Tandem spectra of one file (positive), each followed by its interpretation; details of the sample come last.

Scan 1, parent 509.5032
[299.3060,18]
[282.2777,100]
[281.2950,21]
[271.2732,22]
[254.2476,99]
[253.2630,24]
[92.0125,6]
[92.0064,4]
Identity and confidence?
Likely formula C32H64N2O2 ([M+H]+, ion C32H65N2O2+). Class: Fatty Acyls. Elutes at 19.6 min. CE 30.
Possible structures for C32H64N2O2 [M+H]+ (probability): N-[2-(tetradecanoylamino)ethyl]hexadecanamide, CCCCCCCCCCCCCCCC(=O)NCCNC(=O)CCCCCCCCCCCCC (50%) | not listed (50%)

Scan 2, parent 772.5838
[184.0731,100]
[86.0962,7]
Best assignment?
Likely formula C43H82NO8P ([M+H]+, ion C43H83NO8P+). Class: Glycerophospholipids. Elutes at 19.6 min. CE 30.

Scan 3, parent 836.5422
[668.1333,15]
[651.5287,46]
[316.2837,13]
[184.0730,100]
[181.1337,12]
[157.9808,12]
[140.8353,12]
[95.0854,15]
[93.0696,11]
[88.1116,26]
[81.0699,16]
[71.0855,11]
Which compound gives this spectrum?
Likely formula C46H78NO10P ([M+H]+, ion C46H79NO10P+). Class: Glycerophospholipids. Elutes at 19.6 min. CE 30.

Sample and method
Sample origin: Mus musculus
Acquired on: Thermo Q Exactive Orbitrap
Sample metadata: treatment: odd-chain fatty acid mix (FA 15:0, FA 17:0); strain: 3T3-L1; genotype: wild type; material: differentiated adipocytes (cultured cells); time: 96 h; dose: 100 uM
Dataset: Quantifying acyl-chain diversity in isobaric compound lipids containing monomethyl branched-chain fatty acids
